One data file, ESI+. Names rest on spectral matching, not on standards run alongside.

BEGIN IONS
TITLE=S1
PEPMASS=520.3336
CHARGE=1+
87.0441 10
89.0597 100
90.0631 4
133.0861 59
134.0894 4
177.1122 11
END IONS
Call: [M+NH4]+ of undecaethylene glycol (C22H46O12); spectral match. OCCOCCOCCOCCOCCOCCOCCOCCOCCOCCOCCO. Class: Organic oxygen compounds / Organooxygen compounds. RT 161 s.
Annotated peaks: 87.0441 = C4H7O2+ | 89.0597 = C4H9O2+ from *CCOCCO | 133.0861 = C6H13O3+ from *CCOCCOCCO | 177.1122 = C8H17O4+ from *CCOCCOCCOCCO

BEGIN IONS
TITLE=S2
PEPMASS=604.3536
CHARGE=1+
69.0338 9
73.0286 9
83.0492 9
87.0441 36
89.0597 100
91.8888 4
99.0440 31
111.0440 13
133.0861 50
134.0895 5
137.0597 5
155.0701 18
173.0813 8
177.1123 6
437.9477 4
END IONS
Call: Ion C26H54NO14+, likely [M+NH4]+ of C26H50O14; structure open. RT 162 s.
Annotated peaks: 69.0338 = C4H5O+ | 73.0286 = C3H5O2+ | 83.0492 = C5H7O+ | 87.0441 = C4H7O2+ | 89.0597 = C4H9O2+ | 99.0440 = C5H7O2+ | 111.0440 = C6H7O2+ | 133.0861 = C6H13O3+ | 137.0597 = C8H9O2+ | 155.0701 = C8H11O3+ | 173.0813 = C8H13O4+ | 177.1123 = C8H17O4+
Ranked candidates for C26H50O14 [M+NH4]+: OCCOCCOCCOCCOCCOC1COC2C(OCCOCCOCCOCCOCCO)COC12 (in silico) 0.11 | OCCOCCOCCOCCOCCOCCOC1COC2C(OCCOCCOCCOCCO)COC12 (in silico) 0.04 | not listed 0.85

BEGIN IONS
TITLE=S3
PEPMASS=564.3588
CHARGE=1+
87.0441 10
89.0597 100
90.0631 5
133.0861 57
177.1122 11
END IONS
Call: dodecaethylene glycol, C24H50O13, [M+NH4]+, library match (level 2). SMILES OCCOCCOCCOCCOCCOCCOCCOCCOCCOCCOCCOCCO. RT 164 s.
Annotated peaks: 87.0441 = C4H7O2+ | 89.0597 = C4H9O2+ from *CCOCCO | 133.0861 = C6H13O3+ from *CCOCCOCCO | 177.1122 = C8H17O4+ from *CCOCCOCCOCCO

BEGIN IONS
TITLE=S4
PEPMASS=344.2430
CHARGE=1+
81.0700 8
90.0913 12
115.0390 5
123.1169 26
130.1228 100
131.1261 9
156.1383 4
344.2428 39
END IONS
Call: Ion C18H34NO5+, likely [M+H]+ of C18H33NO5; structure open. RT 165 s.
Annotated peaks: 81.0700 = C6H9+ | 90.0913 = C4H12NO+ | 115.0390 = C5H7O3+ | 123.1169 = C9H15+ | 130.1228 = C7H16NO+ | 156.1383 = C9H18NO+ | 344.2428 = C18H34NO5+ precursor

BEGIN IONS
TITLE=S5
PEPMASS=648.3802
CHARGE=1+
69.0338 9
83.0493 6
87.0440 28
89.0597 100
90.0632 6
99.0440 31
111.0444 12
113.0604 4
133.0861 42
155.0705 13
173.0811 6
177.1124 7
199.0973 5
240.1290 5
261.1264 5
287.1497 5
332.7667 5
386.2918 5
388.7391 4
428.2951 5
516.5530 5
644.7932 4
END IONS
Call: Ion C28H58NO15+, likely [M+NH4]+ of C28H54O15; structure open. RT 167 s.
Annotated peaks: 69.0338 = C4H5O+ | 83.0493 = C5H7O+ | 87.0440 = C4H7O2+ | 89.0597 = C4H9O2+ | 99.0440 = C5H7O2+ | 111.0444 = C6H7O2+ | 113.0604 = C6H9O2+ | 133.0861 = C6H13O3+ | 155.0705 = C8H11O3+ | 173.0811 = C8H13O4+ | 177.1124 = C8H17O4+ | 199.0973 = C10H15O4+ | 287.1497 = C14H23O6+
Ranked candidates for C28H54O15 [M+NH4]+: OCCOCCOCCOCCOCCOCCOC1COC2C(OCCOCCOCCOCCOCCO)COC12 (in silico) 0.14 | not listed 0.86

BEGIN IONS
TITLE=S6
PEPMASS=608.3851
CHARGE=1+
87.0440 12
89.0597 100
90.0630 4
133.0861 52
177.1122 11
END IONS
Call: Formula C26H54O14, ion [M+NH4]+. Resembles HO-PEG13-OH (C(COCCOCCO)OCCOCCOCCOCCOCCOCCOCCOCCOCCOCCO) but not peak for peak; possibly an isomer. RT 167 s.
Annotated peaks: 87.0440 = C4H7O2+ | 89.0597 = C4H9O2+ | 133.0861 = C6H13O3+ | 177.1122 = C8H17O4+

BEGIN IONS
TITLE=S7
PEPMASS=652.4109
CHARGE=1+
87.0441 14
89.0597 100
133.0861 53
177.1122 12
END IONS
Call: Formula C28H58O15, ion [M+NH4]+. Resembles HO-PEG14-OH (OCCOCCOCCOCCOCCOCCOCCOCCOCCOCCOCCOCCOCCOCCO) but not peak for peak; possibly an isomer. RT 171 s.
Annotated peaks: 87.0441 = C4H7O2+ | 89.0597 = C4H9O2+ | 133.0861 = C6H13O3+ | 177.1122 = C8H17O4+

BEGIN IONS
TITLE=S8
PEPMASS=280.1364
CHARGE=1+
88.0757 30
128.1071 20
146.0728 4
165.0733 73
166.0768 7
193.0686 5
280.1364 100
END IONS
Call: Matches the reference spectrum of 2-Methyl-4'-(methylthio)-2-morpholinopropiophenone. Formula C15H21NO2S, ion [M+H]+, structure CSc1ccc(C(=O)C(C)(C)N2CCOCC2)cc1. RT 185 s.
Annotated peaks: 88.0757 = C4H10NO+ from *N1CCOCC1 | 128.1071 = C7H14NO+ from *C(C)(C)N1CCOCC1 | 165.0733 = C10H13S+ | 193.0686 = C11H13OS+ from *C(C)(C)C(=O)c1ccc(SC)cc1 | 280.1364 = C15H22NO2S+ precursor

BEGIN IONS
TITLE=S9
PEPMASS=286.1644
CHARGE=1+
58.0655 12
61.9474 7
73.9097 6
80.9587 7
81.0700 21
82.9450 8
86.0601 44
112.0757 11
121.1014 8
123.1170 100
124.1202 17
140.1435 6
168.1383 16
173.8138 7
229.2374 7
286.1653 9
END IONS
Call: Ion C14H24NO5+, likely [M+H]+ of C14H23NO5; structure open. RT 191 s.
Annotated peaks: 58.0655 = C3H8N+ | 81.0700 = C6H9+ | 86.0601 = C4H8NO+ | 112.0757 = C6H10NO+ | 121.1014 = C9H13+ | 123.1170 = C9H15+ | 140.1435 = C9H18N+ | 168.1383 = C10H18NO+ | 286.1653 = C14H24NO5+ precursor
Ranked candidates for C14H23NO5 [M+H]+: CC1(C)CC(OC(=O)CCC(=O)O)CC(C)(C)N1C=O (in silico) 0.21 | not listed 0.79

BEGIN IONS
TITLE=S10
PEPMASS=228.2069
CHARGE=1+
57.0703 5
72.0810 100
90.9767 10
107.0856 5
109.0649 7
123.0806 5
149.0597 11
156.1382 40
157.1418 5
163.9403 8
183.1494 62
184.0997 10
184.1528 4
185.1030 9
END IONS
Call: Composition C12H26N3O+; not identified further. RT 192 s.
Annotated peaks: 57.0703 = C4H9+ | 72.0810 = C4H10N+ | 107.0856 = C8H11+ | 109.0649 = C7H9O+ | 123.0806 = C8H11O+ | 156.1382 = C9H18NO+ loss of C3H8N2 | 183.1494 = C10H19N2O+ loss of C2H7N

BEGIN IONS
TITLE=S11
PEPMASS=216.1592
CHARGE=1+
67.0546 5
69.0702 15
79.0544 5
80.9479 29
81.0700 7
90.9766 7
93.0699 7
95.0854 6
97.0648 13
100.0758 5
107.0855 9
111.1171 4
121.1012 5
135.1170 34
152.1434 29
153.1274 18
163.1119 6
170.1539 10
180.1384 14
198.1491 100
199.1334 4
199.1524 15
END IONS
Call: Composition C11H22NO3+; not identified further. RT 194 s.
Annotated peaks: 67.0546 = C5H7+ | 69.0702 = C5H9+ | 79.0544 = C6H7+ | 81.0700 = C6H9+ | 93.0699 = C7H9+ | 95.0854 = C7H11+ | 97.0648 = C6H9O+ | 100.0758 = C5H10NO+ | 107.0855 = C8H11+ | 111.1171 = C8H15+ | 121.1012 = C9H13+ loss of C2H9NO3 | 135.1170 = C10H15+ loss of CH7NO3 | 152.1434 = C10H18N+ loss of CH2O2 + H2O | 153.1274 = C10H17O+ loss of CH5NO2 | 163.1119 = C11H15O+ loss of 2 H2O + NH3 | 170.1539 = C10H20NO+ loss of CH2O2 | 180.1384 = C11H18NO+ loss of 2 H2O | 198.1491 = C11H20NO2+ loss of H2O | 199.1334 = C11H19O3+ loss of NH3

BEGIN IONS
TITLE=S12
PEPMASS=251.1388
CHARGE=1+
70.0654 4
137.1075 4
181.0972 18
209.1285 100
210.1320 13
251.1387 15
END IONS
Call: Ion C13H19N2O3+, likely [M+H]+ of C13H18N2O3; structure open. RT 194 s.
Annotated peaks: 70.0654 = C4H8N+ | 137.1075 = C8H13N2+ | 181.0972 = C9H13N2O2+ loss of C4H6O | 209.1285 = C11H17N2O2+ loss of C2H2O | 251.1387 = C13H19N2O3+ precursor
Ranked candidates for C13H18N2O3 [M+H]+: CCOC(=O)C(C(C)=O)c1nc2c([nH]1)CCCC2 0.14 | not listed 0.86

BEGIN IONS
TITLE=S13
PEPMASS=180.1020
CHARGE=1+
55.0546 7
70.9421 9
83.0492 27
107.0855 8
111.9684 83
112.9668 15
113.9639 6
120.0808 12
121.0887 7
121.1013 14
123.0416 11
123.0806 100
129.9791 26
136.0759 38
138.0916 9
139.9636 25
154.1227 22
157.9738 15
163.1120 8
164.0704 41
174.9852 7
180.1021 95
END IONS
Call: Composition C10H14NO2+; not identified further. RT 198 s.
Annotated peaks: 55.0546 = C4H7+ | 83.0492 = C5H7O+ loss of C5H7NO | 107.0855 = C8H11+ loss of C2H3NO2 | 120.0808 = C8H10N+ loss of C2H4O2 | 121.1013 = C9H13+ loss of CHNO2 | 123.0806 = C8H11O+ loss of C2H3NO | 136.0759 = C8H10NO+ loss of C2H4O | 138.0916 = C8H12NO+ loss of C2H2O | 164.0704 = C9H10NO2+ loss of CH4 | 180.1021 = C10H14NO2+ precursor

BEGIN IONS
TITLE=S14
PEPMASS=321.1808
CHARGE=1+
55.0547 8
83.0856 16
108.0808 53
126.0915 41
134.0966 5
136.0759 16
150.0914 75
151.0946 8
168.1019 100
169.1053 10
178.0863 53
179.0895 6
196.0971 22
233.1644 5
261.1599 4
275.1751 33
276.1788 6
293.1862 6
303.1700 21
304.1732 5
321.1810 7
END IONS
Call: Ion C17H25N2O4+, likely [M+H]+ of C17H24N2O4; structure open. RT 199 s.
Annotated peaks: 55.0547 = C4H7+ | 83.0856 = C6H11+ | 108.0808 = C7H10N+ | 126.0915 = C7H12NO+ | 134.0966 = C9H12N+ | 136.0759 = C8H10NO+ | 150.0914 = C9H12NO+ | 168.1019 = C9H14NO2+ | 178.0863 = C10H12NO2+ | 196.0971 = C10H14NO3+ | 233.1644 = C14H21N2O+ loss of C3H4O3 | 261.1599 = C15H21N2O2+ loss of C2H4O2 | 275.1751 = C16H23N2O2+ loss of CH2O2 | 293.1862 = C16H25N2O3+ loss of CO | 303.1700 = C17H23N2O3+ loss of H2O | 321.1810 = C17H25N2O4+ precursor

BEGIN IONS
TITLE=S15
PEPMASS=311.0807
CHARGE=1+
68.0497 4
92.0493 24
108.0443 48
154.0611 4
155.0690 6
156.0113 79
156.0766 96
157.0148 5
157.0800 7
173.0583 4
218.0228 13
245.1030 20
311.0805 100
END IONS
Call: Neutral formula C12H14N4O4S ([M+H]+); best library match Sulfadimethoxine, SMILES c1cc(N)ccc1S(=O)(=O)Nc1cc(OC)nc(OC)n1. Could also be Sulfadoxine (COc1ncnc(NS(=O)(=O)c2ccc(N)cc2)c1OC). RT 202 s.
Annotated peaks: 68.0497 = C4H6N+ | 92.0493 = C6H6N+ | 108.0443 = C6H6NO+ | 154.0611 = C6H8N3O2+ | 156.0113 = C6H6NO2S+ | 156.0766 = C6H10N3O2+ | 218.0228 = C6H8N3O4S+ loss of C6H7N | 245.1030 = C12H13N4O2+ loss of H2O2S | 311.0805 = C12H15N4O4S+ precursor

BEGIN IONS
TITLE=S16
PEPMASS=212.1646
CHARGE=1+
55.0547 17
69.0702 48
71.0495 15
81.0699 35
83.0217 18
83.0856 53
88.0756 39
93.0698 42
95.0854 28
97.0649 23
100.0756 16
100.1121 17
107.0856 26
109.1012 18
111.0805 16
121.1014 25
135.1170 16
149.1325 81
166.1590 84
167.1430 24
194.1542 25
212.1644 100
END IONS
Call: Composition C12H22NO2+; not identified further. RT 211 s.
Annotated peaks: 55.0547 = C4H7+ | 69.0702 = C5H9+ | 71.0495 = C4H7O+ | 81.0699 = C6H9+ | 83.0856 = C6H11+ | 88.0756 = C4H10NO+ | 93.0698 = C7H9+ | 95.0854 = C7H11+ | 97.0649 = C6H9O+ | 100.0756 = C5H10NO+ | 100.1121 = C6H14N+ | 107.0856 = C8H11+ | 109.1012 = C8H13+ | 111.0805 = C7H11O+ | 121.1014 = C9H13+ loss of C3H9NO2 | 135.1170 = C10H15+ loss of C2H7NO2 | 149.1325 = C11H17+ loss of CH5NO2 | 166.1590 = C11H20N+ loss of CH2O2 | 167.1430 = C11H19O+ loss of CH3NO | 194.1542 = C12H20NO+ loss of H2O | 212.1644 = C12H22NO2+ precursor

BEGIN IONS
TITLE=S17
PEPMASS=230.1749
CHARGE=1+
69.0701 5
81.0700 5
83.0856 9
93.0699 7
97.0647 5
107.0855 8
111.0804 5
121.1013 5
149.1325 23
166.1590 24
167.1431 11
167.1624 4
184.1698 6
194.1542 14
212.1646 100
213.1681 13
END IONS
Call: Ion C12H24NO3+, likely [M+H]+ of C12H23NO3; structure open. Likely class: Fatty Acyls. RT 211 s.
Annotated peaks: 69.0701 = C5H9+ | 81.0700 = C6H9+ | 83.0856 = C6H11+ | 93.0699 = C7H9+ | 97.0647 = C6H9O+ | 107.0855 = C8H11+ | 111.0804 = C7H11O+ | 121.1013 = C9H13+ | 149.1325 = C11H17+ loss of CH7NO3 | 166.1590 = C11H20N+ loss of CH2O2 + H2O | 167.1431 = C11H19O+ loss of CH5NO2 | 184.1698 = C11H22NO+ loss of CH2O2 | 194.1542 = C12H20NO+ loss of 2 H2O | 212.1646 = C12H22NO2+ loss of H2O
Ranked candidates for C12H23NO3 [M+H]+: 12-amino-12-oxododecanoic acid, NC(=O)CCCCCCCCCCC(=O)O (in silico) 0.21 | not listed 0.79

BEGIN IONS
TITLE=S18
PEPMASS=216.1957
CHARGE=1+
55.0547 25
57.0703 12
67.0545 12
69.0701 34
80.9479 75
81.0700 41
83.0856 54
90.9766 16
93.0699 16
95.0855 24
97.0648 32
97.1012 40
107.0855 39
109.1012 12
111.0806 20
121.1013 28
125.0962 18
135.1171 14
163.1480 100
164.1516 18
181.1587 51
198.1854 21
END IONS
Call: Composition C12H26NO2+; not identified further. RT 215 s.
Annotated peaks: 55.0547 = C4H7+ | 57.0703 = C4H9+ | 67.0545 = C5H7+ | 69.0701 = C5H9+ | 81.0700 = C6H9+ | 83.0856 = C6H11+ | 93.0699 = C7H9+ | 95.0855 = C7H11+ | 97.0648 = C6H9O+ | 97.1012 = C7H13+ | 107.0855 = C8H11+ | 109.1012 = C8H13+ | 111.0806 = C7H11O+ | 121.1013 = C9H13+ loss of C3H13NO2 | 135.1171 = C10H15+ loss of C2H11NO2 | 163.1480 = C12H19+ loss of 2 H2O + NH3 | 181.1587 = C12H21O+ loss of H2O + NH3 | 198.1854 = C12H24NO+ loss of H2O
Ranked candidates for C12H25NO2 [M+H]+: 12-hydroxydodecanamide, NC(=O)CCCCCCCCCCCO 0.15 | 3-hydroxydodecanamide, CCCCCCCCCC(O)CC(N)=O 0.07 | not listed 0.78

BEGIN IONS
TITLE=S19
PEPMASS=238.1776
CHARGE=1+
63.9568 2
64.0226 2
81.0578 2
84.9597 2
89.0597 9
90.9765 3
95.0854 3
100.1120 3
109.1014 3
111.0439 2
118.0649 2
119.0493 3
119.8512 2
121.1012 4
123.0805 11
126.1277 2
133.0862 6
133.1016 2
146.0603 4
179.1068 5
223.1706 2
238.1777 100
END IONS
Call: Composition C12H25NNaO2+; not identified further. Another ion of the same compound would help confirm this. RT 215 s.
Annotated peaks: 95.0854 = C7H11+ | 100.1120 = C6H14N+ | 109.1014 = C8H13+ | 121.1012 = C9H13+ | 123.0805 = C8H11O+ | 126.1277 = C8H16N+ | 133.1016 = C10H13+ | 238.1777 = C12H25NNaO2+ precursor

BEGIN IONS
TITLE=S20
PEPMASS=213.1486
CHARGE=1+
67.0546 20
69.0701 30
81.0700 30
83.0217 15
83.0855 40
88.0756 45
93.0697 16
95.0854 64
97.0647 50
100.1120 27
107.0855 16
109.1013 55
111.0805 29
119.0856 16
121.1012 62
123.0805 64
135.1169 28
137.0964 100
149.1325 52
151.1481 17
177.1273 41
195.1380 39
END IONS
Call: Ion C12H21O3+, likely [M+H]+ of C12H20O3; structure open. RT 216 s.
Annotated peaks: 67.0546 = C5H7+ | 69.0701 = C5H9+ | 81.0700 = C6H9+ | 83.0855 = C6H11+ | 93.0697 = C7H9+ | 95.0854 = C7H11+ | 97.0647 = C6H9O+ | 107.0855 = C8H11+ | 109.1013 = C8H13+ | 111.0805 = C7H11O+ | 119.0856 = C9H11+ loss of C3H10O3 | 121.1012 = C9H13+ loss of C3H8O3 | 123.0805 = C8H11O+ loss of C4H10O2 | 135.1169 = C10H15+ loss of C2H6O3 | 137.0964 = C9H13O+ loss of C3H8O2 | 149.1325 = C11H17+ loss of CH2O2 + H2O | 151.1481 = C11H19+ loss of CH2O3 | 177.1273 = C12H17O+ loss of 2 H2O | 195.1380 = C12H19O2+ loss of H2O

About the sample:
Source: Homo sapiens
MS platform: Q Exactive
Material: stool
Method: positive mode, Q Exactive
Clinical group: schizophrenia
Dataset: Schizophrenia and aging study
MassIVE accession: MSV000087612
